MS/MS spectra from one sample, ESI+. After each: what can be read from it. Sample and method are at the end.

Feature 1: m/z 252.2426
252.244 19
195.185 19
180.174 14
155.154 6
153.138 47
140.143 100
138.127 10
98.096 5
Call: C15H30N3+; most likely C15H29N3 as [M+H]+. No structure assigned. tR 29.0 min.
Peak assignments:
  m/z 98.096 C6H12N+ loss of C9H18N2
  m/z 138.127 C9H16N+ loss of C6H14N2
  m/z 140.143 C9H18N+ loss of C6H12N2
  m/z 153.138 C9H17N2+ loss of C6H13N
  m/z 155.154 C9H19N2+ loss of C6H11N
  m/z 180.174 C12H22N+ loss of C3H8N2
  m/z 195.185 C12H23N2+ loss of C3H7N
  m/z 252.244 C15H30N3+ precursor

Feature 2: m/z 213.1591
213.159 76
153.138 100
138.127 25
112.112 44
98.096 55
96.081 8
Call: C11H21N2O2+; most likely C11H20N2O2 as [M+H]+. No structure assigned. tR 29.1 min.
Peak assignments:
  m/z 96.081 C6H10N+ loss of C5H11NO2
  m/z 98.096 C6H12N+ loss of C5H9NO2
  m/z 112.112 C7H14N+ loss of C4H7NO2
  m/z 138.127 C9H16N+ loss of C2H5NO2
  m/z 153.138 C9H17N2+ loss of C2H4O2
  m/z 213.159 C11H21N2O2+ precursor

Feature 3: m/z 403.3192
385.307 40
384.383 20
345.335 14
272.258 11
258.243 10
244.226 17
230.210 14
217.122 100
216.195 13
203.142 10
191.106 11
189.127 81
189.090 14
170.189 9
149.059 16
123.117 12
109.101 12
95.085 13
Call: Ion formula probably C26H43O3+. tR 29.2 min.
Peak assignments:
  m/z 95.085 C7H11+
  m/z 109.101 C8H13+
  m/z 123.117 C9H15+
  m/z 149.059 C9H9O2+
  m/z 189.090 C12H13O2+
  m/z 189.127 C13H17O+
  m/z 191.106 C12H15O2+
  m/z 203.142 C14H19O+
  m/z 217.122 C14H17O2+ loss of C12H26O
  m/z 385.307 C26H41O2+ loss of H2O

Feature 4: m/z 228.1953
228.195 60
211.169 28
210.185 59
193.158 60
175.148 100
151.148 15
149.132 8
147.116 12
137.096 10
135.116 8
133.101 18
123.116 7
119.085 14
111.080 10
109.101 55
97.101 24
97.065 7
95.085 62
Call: Ion formula C13H26NO2+; adduct and structure open. Class: Fatty Acyls. tR 29.2 min.
Peak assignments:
  m/z 95.085 C7H11+ loss of C6H15NO2
  m/z 97.065 C6H9O+ loss of C7H17NO
  m/z 97.101 C7H13+ loss of C6H13NO2
  m/z 109.101 C8H13+ loss of C5H13NO2
  m/z 111.080 C7H11O+ loss of C6H15NO
  m/z 119.085 C9H11+ loss of C4H15NO2
  m/z 123.116 C9H15+ loss of C4H11NO2
  m/z 133.101 C10H13+ loss of C3H13NO2
  m/z 135.116 C10H15+ loss of C3H11NO2
  m/z 147.116 C11H15+ loss of C2H11NO2
  m/z 149.132 C11H17+ loss of C2H9NO2
  m/z 151.148 C11H19+ loss of C2H7NO2
  m/z 175.148 C13H19+ loss of 2 H2O + NH3
  m/z 193.158 C13H21O+ loss of H2O + NH3
  m/z 210.185 C13H24NO+ loss of H2O
  m/z 211.169 C13H23O2+ loss of NH3
  m/z 228.195 C13H26NO2+ precursor

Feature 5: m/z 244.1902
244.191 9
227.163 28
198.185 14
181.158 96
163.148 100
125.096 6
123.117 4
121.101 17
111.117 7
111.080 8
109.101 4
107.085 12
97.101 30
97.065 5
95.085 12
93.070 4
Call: Ion formula C13H26NO3+; adduct and structure open. tR 29.2 min.
Peak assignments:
  m/z 93.070 C7H9+ loss of C6H17NO3
  m/z 95.085 C7H11+ loss of C6H15NO3
  m/z 97.065 C6H9O+ loss of C7H17NO2
  m/z 97.101 C7H13+ loss of C6H13NO3
  m/z 107.085 C8H11+ loss of C5H15NO3
  m/z 109.101 C8H13+ loss of C5H13NO3
  m/z 111.080 C7H11O+ loss of C6H15NO2
  m/z 111.117 C8H15+ loss of C5H11NO3
  m/z 121.101 C9H13+ loss of C4H13NO3
  m/z 123.117 C9H15+ loss of C4H11NO3
  m/z 125.096 C8H13O+ loss of C5H13NO2
  m/z 163.148 C12H19+ loss of CH7NO3
  m/z 181.158 C12H21O+ loss of CH5NO2
  m/z 198.185 C12H24NO+ loss of CH2O2
  m/z 227.163 C13H23O3+ loss of NH3
  m/z 244.191 C13H26NO3+ precursor

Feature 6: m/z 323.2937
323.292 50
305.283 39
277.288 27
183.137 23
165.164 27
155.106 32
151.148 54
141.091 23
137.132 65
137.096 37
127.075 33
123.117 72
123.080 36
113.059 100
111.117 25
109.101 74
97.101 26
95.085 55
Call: C21H39O2+; most likely C21H38O2 as [M+H]+. No structure assigned. tR 29.3 min.
Peak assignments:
  m/z 95.085 C7H11+
  m/z 97.101 C7H13+
  m/z 109.101 C8H13+
  m/z 111.117 C8H15+
  m/z 113.059 C6H9O2+
  m/z 123.080 C8H11O+
  m/z 123.117 C9H15+
  m/z 127.075 C7H11O2+ loss of C14H28
  m/z 137.096 C9H13O+ loss of C12H26O
  m/z 137.132 C10H17+ loss of C11H22O2
  m/z 141.091 C8H13O2+ loss of C13H26
  m/z 151.148 C11H19+ loss of C10H20O2
  m/z 155.106 C9H15O2+ loss of C12H24
  m/z 165.164 C12H21+ loss of C9H18O2
  m/z 183.137 C11H19O2+ loss of C10H20
  m/z 277.288 C20H37+ loss of CH2O2
  m/z 305.283 C21H37O+ loss of H2O
  m/z 323.292 C21H39O2+ precursor
Chance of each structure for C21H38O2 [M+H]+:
  3-Hexadecyl-5-methylfuran-2(5H)-one, CCCCCCCCCCCCCCCCC1=CC(C)OC1=O 0.16
  other 0.84

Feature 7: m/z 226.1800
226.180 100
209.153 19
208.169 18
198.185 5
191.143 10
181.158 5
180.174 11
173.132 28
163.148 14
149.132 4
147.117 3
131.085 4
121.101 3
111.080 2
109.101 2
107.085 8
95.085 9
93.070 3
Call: Ion formula C13H24NO2+; adduct and structure open. tR 29.3 min.
Peak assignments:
  m/z 93.070 C7H9+ loss of C6H15NO2
  m/z 95.085 C7H11+ loss of C6H13NO2
  m/z 107.085 C8H11+ loss of C5H13NO2
  m/z 109.101 C8H13+ loss of C5H11NO2
  m/z 111.080 C7H11O+ loss of C6H13NO
  m/z 121.101 C9H13+ loss of C4H11NO2
  m/z 131.085 C10H11+ loss of C3H13NO2
  m/z 147.117 C11H15+ loss of C2H9NO2
  m/z 149.132 C11H17+ loss of C2H7NO2
  m/z 163.148 C12H19+ loss of CH5NO2
  m/z 173.132 C13H17+ loss of 2 H2O + NH3
  m/z 180.174 C12H22N+ loss of CH2O2
  m/z 181.158 C12H21O+ loss of CH3NO
  m/z 191.143 C13H19O+ loss of H2O + NH3
  m/z 198.185 C12H24NO+ loss of CO
  m/z 208.169 C13H22NO+ loss of H2O
  m/z 209.153 C13H21O2+ loss of NH3
  m/z 226.180 C13H24NO2+ precursor

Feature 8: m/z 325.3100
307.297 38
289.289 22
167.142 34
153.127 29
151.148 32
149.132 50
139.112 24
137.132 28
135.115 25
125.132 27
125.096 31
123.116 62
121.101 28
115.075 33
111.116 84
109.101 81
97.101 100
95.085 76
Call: C21H41O2+; most likely C21H40O2 as [M+H]+. No structure assigned. tR 29.7 min.
Peak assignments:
  m/z 95.085 C7H11+
  m/z 97.101 C7H13+
  m/z 109.101 C8H13+
  m/z 111.116 C8H15+
  m/z 115.075 C6H11O2+
  m/z 121.101 C9H13+
  m/z 123.116 C9H15+
  m/z 125.096 C8H13O+
  m/z 125.132 C9H17+
  m/z 135.115 C10H15+ loss of C11H26O2
  m/z 137.132 C10H17+ loss of C11H24O2
  m/z 139.112 C9H15O+ loss of C12H26O
  m/z 149.132 C11H17+ loss of C10H24O2
  m/z 151.148 C11H19+ loss of C10H22O2
  m/z 153.127 C10H17O+ loss of C11H24O
  m/z 167.142 C11H19O+ loss of C10H22O
  m/z 289.289 C21H37+ loss of 2 H2O
  m/z 307.297 C21H39O+ loss of H2O

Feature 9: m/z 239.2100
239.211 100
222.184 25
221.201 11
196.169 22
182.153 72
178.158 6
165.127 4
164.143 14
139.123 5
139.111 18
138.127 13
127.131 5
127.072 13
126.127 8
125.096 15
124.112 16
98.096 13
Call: C14H27N2O+; most likely C14H26N2O as [M+H]+. No structure assigned. tR 30.0 min.
Peak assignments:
  m/z 98.096 C6H12N+ loss of C8H15NO
  m/z 124.112 C8H14N+ loss of C6H13NO
  m/z 125.096 C8H13O+ loss of C6H14N2
  m/z 126.127 C8H16N+ loss of C6H11NO
  m/z 138.127 C9H16N+ loss of C5H11NO
  m/z 139.111 C9H15O+ loss of C5H12N2
  m/z 139.123 C8H15N2+ loss of C6H12O
  m/z 164.143 C11H18N+ loss of C3H9NO
  m/z 165.127 C11H17O+ loss of C3H10N2
  m/z 178.158 C12H20N+ loss of C2H7NO
  m/z 182.153 C11H20NO+ loss of C3H7N
  m/z 196.169 C12H22NO+ loss of C2H5N
  m/z 221.201 C14H25N2+ loss of H2O
  m/z 222.184 C14H24NO+ loss of NH3
  m/z 239.211 C14H27N2O+ precursor

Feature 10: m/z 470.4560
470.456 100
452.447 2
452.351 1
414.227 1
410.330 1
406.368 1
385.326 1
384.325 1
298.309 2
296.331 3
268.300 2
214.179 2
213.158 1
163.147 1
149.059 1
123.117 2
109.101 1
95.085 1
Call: Ion formula probably C29H60NO3+. tR 30.0 min.
Peak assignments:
  m/z 95.085 C7H11+
  m/z 109.101 C8H13+
  m/z 123.117 C9H15+
  m/z 163.147 C12H19+
  m/z 214.179 C12H24NO2+
  m/z 268.300 C18H38N+
  m/z 296.331 C20H42N+ loss of C9H18O3
  m/z 298.309 C19H40NO+ loss of C10H20O2
  m/z 452.447 C29H58NO2+ loss of H2O
  m/z 470.456 C29H60NO3+ precursor

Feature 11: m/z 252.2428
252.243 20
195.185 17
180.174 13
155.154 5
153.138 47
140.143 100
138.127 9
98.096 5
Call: C15H30N3+; most likely C15H29N3 as [M+H]+. No structure assigned. tR 30.1 min.
Peak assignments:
  m/z 98.096 C6H12N+ loss of C9H18N2
  m/z 138.127 C9H16N+ loss of C6H14N2
  m/z 140.143 C9H18N+ loss of C6H12N2
  m/z 153.138 C9H17N2+ loss of C6H13N
  m/z 155.154 C9H19N2+ loss of C6H11N
  m/z 180.174 C12H22N+ loss of C3H8N2
  m/z 195.185 C12H23N2+ loss of C3H7N
  m/z 252.243 C15H30N3+ precursor

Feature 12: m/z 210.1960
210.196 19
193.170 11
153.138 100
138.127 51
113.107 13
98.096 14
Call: C12H24N3+; most likely C12H23N3 as [M+H]+. No structure assigned. tR 30.3 min.
Peak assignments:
  m/z 98.096 C6H12N+ loss of C6H12N2
  m/z 113.107 C6H13N2+ loss of C6H11N
  m/z 138.127 C9H16N+ loss of C3H8N2
  m/z 153.138 C9H17N2+ loss of C3H7N
  m/z 193.170 C12H21N2+ loss of NH3
  m/z 210.196 C12H24N3+ precursor

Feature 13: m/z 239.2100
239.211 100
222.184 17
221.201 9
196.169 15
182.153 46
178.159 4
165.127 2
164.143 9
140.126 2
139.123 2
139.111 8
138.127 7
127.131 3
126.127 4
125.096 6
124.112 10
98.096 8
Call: Ion formula C14H27N2O+; adduct and structure open. tR 31.0 min.
Peak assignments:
  m/z 98.096 C6H12N+ loss of C8H15NO
  m/z 124.112 C8H14N+ loss of C6H13NO
  m/z 125.096 C8H13O+ loss of C6H14N2
  m/z 126.127 C8H16N+ loss of C6H11NO
  m/z 138.127 C9H16N+ loss of C5H11NO
  m/z 139.111 C9H15O+ loss of C5H12N2
  m/z 139.123 C8H15N2+ loss of C6H12O
  m/z 164.143 C11H18N+ loss of C3H9NO
  m/z 165.127 C11H17O+ loss of C3H10N2
  m/z 178.159 C12H20N+ loss of C2H7NO
  m/z 182.153 C11H20NO+ loss of C3H7N
  m/z 196.169 C12H22NO+ loss of C2H5N
  m/z 221.201 C14H25N2+ loss of H2O
  m/z 222.184 C14H24NO+ loss of NH3
  m/z 239.211 C14H27N2O+ precursor

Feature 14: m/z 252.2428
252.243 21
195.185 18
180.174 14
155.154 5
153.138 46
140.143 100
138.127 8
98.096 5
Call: C15H30N3+; most likely C15H29N3 as [M+H]+. No structure assigned. tR 31.2 min.
Peak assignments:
  m/z 98.096 C6H12N+ loss of C9H18N2
  m/z 138.127 C9H16N+ loss of C6H14N2
  m/z 140.143 C9H18N+ loss of C6H12N2
  m/z 153.138 C9H17N2+ loss of C6H13N
  m/z 155.154 C9H19N2+ loss of C6H11N
  m/z 180.174 C12H22N+ loss of C3H8N2
  m/z 195.185 C12H23N2+ loss of C3H7N
  m/z 252.243 C15H30N3+ precursor

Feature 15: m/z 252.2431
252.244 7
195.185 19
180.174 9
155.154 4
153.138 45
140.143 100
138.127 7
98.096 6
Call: C15H30N3+; most likely C15H29N3 as [M+H]+. No structure assigned. tR 32.3 min.
Peak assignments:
  m/z 98.096 C6H12N+ loss of C9H18N2
  m/z 138.127 C9H16N+ loss of C6H14N2
  m/z 140.143 C9H18N+ loss of C6H12N2
  m/z 153.138 C9H17N2+ loss of C6H13N
  m/z 155.154 C9H19N2+ loss of C6H11N
  m/z 180.174 C12H22N+ loss of C3H8N2
  m/z 195.185 C12H23N2+ loss of C3H7N
  m/z 252.244 C15H30N3+ precursor

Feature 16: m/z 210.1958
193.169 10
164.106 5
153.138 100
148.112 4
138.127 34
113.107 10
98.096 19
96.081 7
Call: C12H24N3+; most likely C12H23N3 as [M+H]+. No structure assigned. tR 32.4 min.
Peak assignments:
  m/z 96.081 C6H10N+ loss of C6H14N2
  m/z 98.096 C6H12N+ loss of C6H12N2
  m/z 113.107 C6H13N2+ loss of C6H11N
  m/z 138.127 C9H16N+ loss of C3H8N2
  m/z 153.138 C9H17N2+ loss of C3H7N
  m/z 193.169 C12H21N2+ loss of NH3

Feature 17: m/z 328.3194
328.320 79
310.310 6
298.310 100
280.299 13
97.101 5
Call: C20H42NO2+; most likely C20H41NO2 as [M+H]+. No structure assigned. tR 32.6 min.
Peak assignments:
  m/z 97.101 C7H13+
  m/z 280.299 C19H38N+ loss of CH4O2
  m/z 298.310 C19H40NO+ loss of CH2O
  m/z 310.310 C20H40NO+ loss of H2O
  m/z 328.320 C20H42NO2+ precursor
Chance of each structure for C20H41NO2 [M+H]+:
  NAE 18:0, CCCCCCCCCCCCCCCCCC(=O)NCCO 0.24
  N,N-Dimethylsphingosine, CCCCCCCCCCCCCC=CC(O)C(CO)N(C)C 0.03
  other 0.73

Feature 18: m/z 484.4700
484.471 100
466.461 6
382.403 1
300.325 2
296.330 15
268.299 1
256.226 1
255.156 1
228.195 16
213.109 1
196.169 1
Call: C30H62NO3+; most likely C30H61NO3 as [M+H]+. No structure assigned. Class: Fatty Acyls. tR 32.9 min.
Peak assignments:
  m/z 196.169 C12H22NO+
  m/z 228.195 C13H26NO2+
  m/z 256.226 C15H30NO2+
  m/z 268.299 C18H38N+
  m/z 296.330 C20H42N+ loss of C10H20O3
  m/z 300.325 C19H42NO+ loss of C11H20O2
  m/z 382.403 C25H52NO+ loss of C5H10O2
  m/z 466.461 C30H60NO2+ loss of H2O
  m/z 484.471 C30H62NO3+ precursor
Chance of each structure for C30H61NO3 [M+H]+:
  CCCCCCCCCCCCCCCCCC[N+](C)([O-])CCCCCCCCCCC(=O)O (in silico) 0.10
  9-carboxynonyl-(2-hydroxyoctadecyl)-dimethylazanium, CCCCCCCCCCCCCCCCC(O)C[N+](C)(C)CCCCCCCCCC(=O)[O-] 0.04
  other 0.86

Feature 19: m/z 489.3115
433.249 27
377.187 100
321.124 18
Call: C29H46O4P+; most likely C29H45O4P as [M+H]+. No structure assigned. tR 33.0 min.
Peak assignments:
  m/z 321.124 C17H22O4P+ loss of C12H24
  m/z 377.187 C21H30O4P+ loss of C8H16
  m/z 433.249 C25H38O4P+ loss of C4H8
Chance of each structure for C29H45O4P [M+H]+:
  bis(2,4-ditert-butylphenyl) methyl phosphate, COP(=O)(Oc1ccc(C(C)(C)C)cc1C(C)(C)C)Oc1ccc(C(C)(C)C)cc1C(C)(C)C 0.20
  other 0.80

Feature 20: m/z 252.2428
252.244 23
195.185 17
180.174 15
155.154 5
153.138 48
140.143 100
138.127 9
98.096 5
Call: C15H30N3+; most likely C15H29N3 as [M+H]+. No structure assigned. tR 33.4 min.
Peak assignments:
  m/z 98.096 C6H12N+ loss of C9H18N2
  m/z 138.127 C9H16N+ loss of C6H14N2
  m/z 140.143 C9H18N+ loss of C6H12N2
  m/z 153.138 C9H17N2+ loss of C6H13N
  m/z 155.154 C9H19N2+ loss of C6H11N
  m/z 180.174 C12H22N+ loss of C3H8N2
  m/z 195.185 C12H23N2+ loss of C3H7N
  m/z 252.244 C15H30N3+ precursor

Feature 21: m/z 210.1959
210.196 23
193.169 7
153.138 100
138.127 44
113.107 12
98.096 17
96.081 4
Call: C12H24N3+; most likely C12H23N3 as [M+H]+. No structure assigned. tR 33.5 min.
Peak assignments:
  m/z 96.081 C6H10N+ loss of C6H14N2
  m/z 98.096 C6H12N+ loss of C6H12N2
  m/z 113.107 C6H13N2+ loss of C6H11N
  m/z 138.127 C9H16N+ loss of C3H8N2
  m/z 153.138 C9H17N2+ loss of C3H7N
  m/z 193.169 C12H21N2+ loss of NH3
  m/z 210.196 C12H24N3+ precursor

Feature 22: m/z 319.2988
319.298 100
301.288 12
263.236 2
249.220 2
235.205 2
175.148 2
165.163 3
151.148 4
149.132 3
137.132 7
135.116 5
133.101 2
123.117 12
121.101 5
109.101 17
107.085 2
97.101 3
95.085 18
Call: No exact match. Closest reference: FA 18:2 ([M+H-H2O]+ 263.2369), shifted by +56.0626 (+C4H8). 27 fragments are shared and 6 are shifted. Ion formula C22H39O+. Reads as C4H8 more (longer chain). The scaffold is a hypothesis. tR 33.5 min.
Peak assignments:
  m/z 95.085 C7H11+
  m/z 97.101 C7H13+
  m/z 107.085 C8H11+
  m/z 109.101 C8H13+
  m/z 121.101 C9H13+ loss of C13H26O
  m/z 123.117 C9H15+ loss of C13H24O
  m/z 133.101 C10H13+ loss of C12H26O
  m/z 135.116 C10H15+ loss of C12H24O
  m/z 137.132 C10H17+ loss of C12H22O
  m/z 149.132 C11H17+ loss of C11H22O
  m/z 151.148 C11H19+ loss of C11H20O
  m/z 165.163 C12H21+ loss of C10H18O
  m/z 175.148 C13H19+ loss of C9H20O
  m/z 235.205 C16H27O+ loss of C6H12
  m/z 263.236 C18H31O+ loss of C4H8
  m/z 301.288 C22H37+ loss of H2O
  m/z 319.298 C22H39O+ precursor

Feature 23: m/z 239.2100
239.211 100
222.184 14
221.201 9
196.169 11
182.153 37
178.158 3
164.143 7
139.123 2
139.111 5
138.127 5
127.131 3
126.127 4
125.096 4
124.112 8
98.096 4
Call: C14H27N2O+; most likely C14H26N2O as [M+H]+. No structure assigned. tR 33.6 min.
Peak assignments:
  m/z 98.096 C6H12N+ loss of C8H15NO
  m/z 124.112 C8H14N+ loss of C6H13NO
  m/z 125.096 C8H13O+ loss of C6H14N2
  m/z 126.127 C8H16N+ loss of C6H11NO
  m/z 138.127 C9H16N+ loss of C5H11NO
  m/z 139.111 C9H15O+ loss of C5H12N2
  m/z 139.123 C8H15N2+ loss of C6H12O
  m/z 164.143 C11H18N+ loss of C3H9NO
  m/z 178.158 C12H20N+ loss of C2H7NO
  m/z 182.153 C11H20NO+ loss of C3H7N
  m/z 196.169 C12H22NO+ loss of C2H5N
  m/z 221.201 C14H25N2+ loss of H2O
  m/z 222.184 C14H24NO+ loss of NH3
  m/z 239.211 C14H27N2O+ precursor

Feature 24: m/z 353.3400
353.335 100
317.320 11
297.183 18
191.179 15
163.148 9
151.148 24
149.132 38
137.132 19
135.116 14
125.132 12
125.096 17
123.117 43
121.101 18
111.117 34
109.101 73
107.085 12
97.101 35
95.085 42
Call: C23H45O2+; most likely C23H44O2 as [M+H]+. No structure assigned. tR 33.8 min.
Peak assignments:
  m/z 95.085 C7H11+
  m/z 97.101 C7H13+
  m/z 107.085 C8H11+
  m/z 109.101 C8H13+
  m/z 111.117 C8H15+
  m/z 121.101 C9H13+
  m/z 123.117 C9H15+
  m/z 125.096 C8H13O+
  m/z 125.132 C9H17+
  m/z 135.116 C10H15+
  m/z 137.132 C10H17+
  m/z 149.132 C11H17+
  m/z 151.148 C11H19+
  m/z 163.148 C12H19+ loss of C11H26O2
  m/z 191.179 C14H23+ loss of C9H22O2
  m/z 317.320 C23H41+ loss of 2 H2O

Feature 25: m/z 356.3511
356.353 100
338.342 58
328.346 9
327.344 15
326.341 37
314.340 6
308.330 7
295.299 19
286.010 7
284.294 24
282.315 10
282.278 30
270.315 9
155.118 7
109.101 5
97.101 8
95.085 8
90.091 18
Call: C22H46NO2+; most likely C22H45NO2 as [M+H]+. No structure assigned. tR 33.9 min.
Peak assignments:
  m/z 90.091 C4H12NO+
  m/z 95.085 C7H11+
  m/z 97.101 C7H13+
  m/z 109.101 C8H13+
  m/z 270.315 C18H40N+ loss of C4H6O2
  m/z 282.278 C18H36NO+ loss of C4H10O
  m/z 282.315 C19H40N+ loss of C3H6O2
  m/z 284.294 C18H38NO+ loss of C4H8O
  m/z 295.299 C20H39O+ loss of C2H7NO
  m/z 308.330 C21H42N+ loss of CH4O2
  m/z 314.340 C20H44NO+ loss of C2H2O
  m/z 326.341 C21H44NO+ loss of CH2O
  m/z 338.342 C22H44NO+ loss of H2O
  m/z 356.353 C22H46NO2+ precursor

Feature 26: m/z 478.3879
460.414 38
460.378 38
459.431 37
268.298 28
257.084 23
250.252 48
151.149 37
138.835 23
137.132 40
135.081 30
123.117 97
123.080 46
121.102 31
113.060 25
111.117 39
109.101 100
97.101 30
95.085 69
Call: Ion formula probably C29H52NO4+. tR 33.9 min.
Peak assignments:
  m/z 95.085 C7H11+
  m/z 97.101 C7H13+
  m/z 109.101 C8H13+
  m/z 111.117 C8H15+
  m/z 113.060 C6H9O2+
  m/z 121.102 C9H13+
  m/z 123.080 C8H11O+
  m/z 123.117 C9H15+
  m/z 135.081 C9H11O+
  m/z 137.132 C10H17+
  m/z 250.252 C17H32N+
  m/z 268.298 C18H38N+
  m/z 460.378 C29H50NO3+ loss of H2O

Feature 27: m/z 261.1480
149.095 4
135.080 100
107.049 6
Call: Ion formula C16H21O3+; adduct and structure open. tR 34.0 min.
Peak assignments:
  m/z 107.049 C7H7O+ loss of C9H14O2
  m/z 135.080 C9H11O+ loss of C7H10O2
  m/z 149.095 C10H13O+ loss of C6H8O2

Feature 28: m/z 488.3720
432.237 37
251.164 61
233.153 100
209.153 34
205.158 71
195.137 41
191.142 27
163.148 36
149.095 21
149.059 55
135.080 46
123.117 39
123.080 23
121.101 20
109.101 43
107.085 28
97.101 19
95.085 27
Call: C30H50NO4+; most likely C30H46O4 as [M+NH4]+. No structure assigned. tR 34.1 min.
Peak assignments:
  m/z 95.085 C7H11+
  m/z 97.101 C7H13+
  m/z 107.085 C8H11+
  m/z 109.101 C8H13+
  m/z 121.101 C9H13+
  m/z 123.080 C8H11O+
  m/z 123.117 C9H15+
  m/z 135.080 C9H11O+
  m/z 149.059 C9H9O2+
  m/z 149.095 C10H13O+
  m/z 163.148 C12H19+
  m/z 191.142 C13H19O+
  m/z 195.137 C12H19O2+
  m/z 205.158 C14H21O+
  m/z 209.153 C13H21O2+
  m/z 233.153 C15H21O2+
  m/z 251.164 C15H23O3+

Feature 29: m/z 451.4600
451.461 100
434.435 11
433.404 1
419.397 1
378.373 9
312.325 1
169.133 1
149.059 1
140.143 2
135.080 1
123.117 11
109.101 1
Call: C29H59N2O+; most likely C29H58N2O as [M+H]+. No structure assigned. tR 34.4 min.
Peak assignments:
  m/z 109.101 C8H13+
  m/z 123.117 C9H15+
  m/z 135.080 C9H11O+
  m/z 140.143 C9H18N+
  m/z 169.133 C9H17N2O+
  m/z 312.325 C20H42NO+ loss of C9H17N
  m/z 378.373 C25H48NO+ loss of C4H11N
  m/z 434.435 C29H56NO+ loss of NH3
  m/z 451.461 C29H59N2O+ precursor
Chance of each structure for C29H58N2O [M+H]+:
  CCCCCCCCCCCCCCCCCCCC(=O)NC1CC(C)(C)NC(C)(C)C1 (in silico) 0.19
  other 0.81

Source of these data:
Source: Homo sapiens
Acquired on: LTQ Orbitrap Velos
Material: primary human airway epithelial cells
Treatment: icMERS-CoV infection
Method: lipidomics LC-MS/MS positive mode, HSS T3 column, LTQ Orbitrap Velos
Time: 24 h
Dataset: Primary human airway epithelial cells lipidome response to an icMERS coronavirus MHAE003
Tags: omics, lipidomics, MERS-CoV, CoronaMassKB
